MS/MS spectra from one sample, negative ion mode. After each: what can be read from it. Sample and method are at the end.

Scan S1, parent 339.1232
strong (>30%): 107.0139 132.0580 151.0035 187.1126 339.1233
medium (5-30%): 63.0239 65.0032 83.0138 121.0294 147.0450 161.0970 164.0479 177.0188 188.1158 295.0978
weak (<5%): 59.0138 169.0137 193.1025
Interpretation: Neutral formula C20H20O5 ([M-H]-); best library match 5,7-dihydroxy-2-[4-hydroxy-3-(3-methylbut-2-enyl)phenyl]-2,3-dihydrochromen-4-one, SMILES CC(C)=CCc1cc(C2CC(=O)c3c(O)cc(O)cc3O2)ccc1O. (Flavonoids). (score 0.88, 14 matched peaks). CE 27.5.
Peak assignments: 63.0239 C5H3-; 65.0032 C4HO-; 83.0138 C4H3O2-; 132.0580 C9H8O-•; 161.0970 C11H13O-; 164.0479 C9H8O3-•; 169.0137 C7H5O5-; 177.0188 C9H5O4-; 187.1126 C13H15O-; 339.1233 C20H19O5- precursor

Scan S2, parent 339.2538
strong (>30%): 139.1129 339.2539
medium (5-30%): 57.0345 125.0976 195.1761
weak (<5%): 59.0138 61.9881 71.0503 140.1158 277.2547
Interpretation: C20H35O4-; most likely C20H36O4 as [M-H]-. No structure assigned. CE 27.5.
Structure candidates for C20H36O4 [M-H]-, most likely first: plakortide F free acid, CCC=CC(CC)CCCC1(CC)CC(CC)C(CC(=O)O)OO1, p=0.48; CC=CC(CC)CC(C)CC1(CC)CC(CC)C(CC(=O)O)OO1, p=0.05; CCCCC(C)CC(C)=CC1(CC)CC(CC)C(CC(=O)O)OO1, p=0.03; other, p=0.44
Peak assignments: 57.0345 C3H5O-; 59.0138 C2H3O2-; 71.0503 C4H7O-; 125.0976 C8H13O-; 139.1129 C9H15O-; 195.1761 C13H23O-; 277.2547 C19H33O- (loss of CH2O3); 339.2539 C20H35O4- precursor

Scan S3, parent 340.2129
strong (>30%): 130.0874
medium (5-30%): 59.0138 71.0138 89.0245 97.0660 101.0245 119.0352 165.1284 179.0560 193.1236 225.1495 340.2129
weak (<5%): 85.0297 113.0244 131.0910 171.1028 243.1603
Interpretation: C18H30NO5-; most likely C18H31NO5 as [M-H]-. No structure assigned. Likely class: Carboxylic acids and derivatives. CE 27.5.
Peak assignments: 59.0138 C2H3O2-; 71.0138 C3H3O2-; 89.0245 C3H5O3-; 97.0660 C6H9O-; 101.0245 C4H5O3-; 113.0244 C5H5O3-; 119.0352 C4H7O4-; 130.0874 C6H12NO2-; 165.1284 C11H17O-; 171.1028 C9H15O3-; 193.1236 C12H17O2-; 225.1495 C13H21O3-; 243.1603 C13H23O4- (loss of C5H7NO); 340.2129 C18H30NO5- precursor

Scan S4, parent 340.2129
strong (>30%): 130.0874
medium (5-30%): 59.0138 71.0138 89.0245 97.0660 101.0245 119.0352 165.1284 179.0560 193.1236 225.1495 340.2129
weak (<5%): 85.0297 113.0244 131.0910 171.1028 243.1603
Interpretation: C18H30NO5-; most likely C18H31NO5 as [M-H]-. No structure assigned. Likely class: Carboxylic acids and derivatives. CE 27.5.
Peak assignments: 59.0138 C2H3O2-; 71.0138 C3H3O2-; 89.0245 C3H5O3-; 97.0660 C6H9O-; 101.0245 C4H5O3-; 113.0244 C5H5O3-; 119.0352 C4H7O4-; 130.0874 C6H12NO2-; 165.1284 C11H17O-; 171.1028 C9H15O3-; 193.1236 C12H17O2-; 225.1495 C13H21O3-; 243.1603 C13H23O4- (loss of C5H7NO); 340.2129 C18H30NO5- precursor

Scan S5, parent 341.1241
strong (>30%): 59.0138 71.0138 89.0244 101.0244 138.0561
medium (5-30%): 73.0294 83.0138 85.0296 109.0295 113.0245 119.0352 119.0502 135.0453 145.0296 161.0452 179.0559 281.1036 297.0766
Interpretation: C16H21O8-; most likely C16H22O8 as [M-H]-. No structure assigned. CE 27.5.
Peak assignments: 59.0138 C2H3O2-; 71.0138 C3H3O2-; 73.0294 C3H5O2-; 83.0138 C4H3O2-; 85.0296 C4H5O2-; 89.0244 C3H5O3-; 101.0244 C4H5O3-; 109.0295 C6H5O2-; 113.0245 C5H5O3-; 119.0352 C4H7O4-; 119.0502 C8H7O-; 135.0453 C8H7O2-; 145.0296 C9H5O2-; 161.0452 C6H9O5-; 179.0559 C6H11O6-; 281.1036 C14H17O6- (loss of C2H4O2)

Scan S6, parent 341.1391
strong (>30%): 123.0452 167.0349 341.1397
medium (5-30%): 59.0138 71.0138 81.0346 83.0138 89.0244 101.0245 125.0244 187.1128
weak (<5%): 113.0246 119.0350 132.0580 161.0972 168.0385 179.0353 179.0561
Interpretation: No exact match. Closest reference: phloretin, O=C(CCc1ccc(O)cc1)c1c(O)cc(O)cc1O ([M-H]- 273.0768), shifted by +68.0626 (+C5H8). 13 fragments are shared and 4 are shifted. So [M-H]- of C20H22O5. The formula is firmer than the structure. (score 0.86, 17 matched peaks). CE 27.5.
Peak assignments: 81.0346 C5H5O-; 83.0138 C4H3O2-; 123.0452 C7H7O2-; 125.0244 C6H5O3-; 161.0972 C11H13O-; 167.0349 C8H7O4-; 179.0353 C9H7O4-; 187.1128 C13H15O-; 341.1397 C20H21O5- precursor

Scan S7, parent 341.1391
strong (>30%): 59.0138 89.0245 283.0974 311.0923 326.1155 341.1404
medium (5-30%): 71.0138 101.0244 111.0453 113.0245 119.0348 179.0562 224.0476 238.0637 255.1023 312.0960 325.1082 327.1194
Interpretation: C20H21O5-; most likely C20H22O5 as [M-H]-. No structure assigned. CE 27.5.
Peak assignments: 59.0138 C2H3O2-; 71.0138 C3H3O2-; 89.0245 C3H5O3-; 101.0244 C4H5O3-; 111.0453 C6H7O2-; 113.0245 C5H5O3-; 119.0348 C4H7O4-; 238.0637 C15H10O3-•; 255.1023 C16H15O3- (loss of C4H6O2); 283.0974 C17H15O4- (loss of C3H6O); 311.0923 C18H15O5- (loss of C2H6); 325.1082 C19H17O5- (loss of CH4); 341.1404 C20H21O5- precursor

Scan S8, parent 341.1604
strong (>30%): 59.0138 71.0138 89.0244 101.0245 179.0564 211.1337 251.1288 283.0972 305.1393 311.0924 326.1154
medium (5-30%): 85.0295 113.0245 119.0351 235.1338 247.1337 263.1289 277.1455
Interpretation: Ion formula C17H25O7-; adduct and structure open. CE 27.5.
Peak assignments: 59.0138 C2H3O2-; 71.0138 C3H3O2-; 85.0295 C4H5O2-; 89.0244 C3H5O3-; 101.0245 C4H5O3-; 113.0245 C5H5O3-; 119.0351 C4H7O4-; 179.0564 C6H11O6-; 211.1337 C12H19O3-; 235.1338 C14H19O3-; 247.1337 C15H19O3- (loss of C2H6O4); 251.1288 C14H19O4- (loss of C3H6O3); 263.1289 C15H19O4- (loss of C2H6O3); 277.1455 C16H21O4- (loss of CH2O2 + H2O); 305.1393 C17H21O5- (loss of 2 H2O)

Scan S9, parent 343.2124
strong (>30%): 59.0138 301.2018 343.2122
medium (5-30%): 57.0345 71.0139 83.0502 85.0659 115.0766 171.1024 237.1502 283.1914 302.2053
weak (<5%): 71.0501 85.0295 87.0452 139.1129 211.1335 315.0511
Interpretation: Ion formula C18H31O6-; adduct and structure open. CE 27.5.
Peak assignments: 57.0345 C3H5O-; 59.0138 C2H3O2-; 71.0139 C3H3O2-; 83.0502 C5H7O-; 85.0659 C5H9O-; 115.0766 C6H11O2-; 171.1024 C9H15O3-; 237.1502 C14H21O3-; 283.1914 C16H27O4- (loss of C2H4O2); 301.2018 C16H29O5- (loss of C2H2O); 343.2122 C18H31O6- precursor

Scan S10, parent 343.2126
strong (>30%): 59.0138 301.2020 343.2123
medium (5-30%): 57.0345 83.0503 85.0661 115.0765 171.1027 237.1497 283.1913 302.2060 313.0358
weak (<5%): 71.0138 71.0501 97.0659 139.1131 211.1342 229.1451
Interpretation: Ion formula C18H31O6-; adduct and structure open. CE 27.5.
Peak assignments: 57.0345 C3H5O-; 59.0138 C2H3O2-; 71.0138 C3H3O2-; 83.0503 C5H7O-; 85.0661 C5H9O-; 115.0765 C6H11O2-; 139.1131 C9H15O-; 171.1027 C9H15O3-; 237.1497 C14H21O3-; 283.1913 C16H27O4- (loss of C2H4O2); 301.2020 C16H29O5- (loss of C2H2O); 343.2123 C18H31O6- precursor

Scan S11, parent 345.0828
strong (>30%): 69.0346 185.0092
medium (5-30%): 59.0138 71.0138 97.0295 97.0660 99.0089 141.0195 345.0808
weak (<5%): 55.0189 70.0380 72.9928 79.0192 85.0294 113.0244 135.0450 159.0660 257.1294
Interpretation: Ion formula C14H17O10-; adduct and structure open. CE 27.5.
Peak assignments: 55.0189 C3H3O-; 59.0138 C2H3O2-; 69.0346 C4H5O-; 71.0138 C3H3O2-; 79.0192 C5H3O-; 97.0295 C5H5O2-; 97.0660 C6H9O-; 99.0089 C4H3O3-; 141.0195 C6H5O4-; 159.0660 C7H11O4-; 185.0092 C7H5O6-; 345.0808 C14H17O10- precursor

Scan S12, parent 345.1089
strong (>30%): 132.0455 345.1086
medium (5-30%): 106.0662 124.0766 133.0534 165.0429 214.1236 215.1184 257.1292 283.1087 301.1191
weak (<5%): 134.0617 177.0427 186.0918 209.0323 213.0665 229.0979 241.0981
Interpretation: C17H17N2O6-; most likely C17H18N2O6 as [M-H]-. No structure assigned. CE 27.5.
Peak assignments: 106.0662 C7H8N-; 124.0766 C7H10NO-; 132.0455 C8H6NO-; 133.0534 C8H7NO-•; 134.0617 C8H8NO-; 165.0429 C8H7NO3-•; 177.0427 C9H7NO3-•; 186.0918 C12H12NO-; 213.0665 C12H9N2O2-; 214.1236 C14H16NO-; 215.1184 C13H15N2O-; 229.0979 C13H13N2O2-; 241.0981 C14H13N2O2-; 257.1292 C15H17N2O2- (loss of C2O4); 283.1087 C16H15N2O3- (loss of CH2O3); 301.1191 C16H17N2O4- (loss of CO2); 345.1086 C17H17N2O6- precursor

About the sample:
Organism listed for the study: Ficus carica
MS platform: Q Exactive
Data set: Reference metabolome of Ficus carica, several tissues, redundant spectra removed
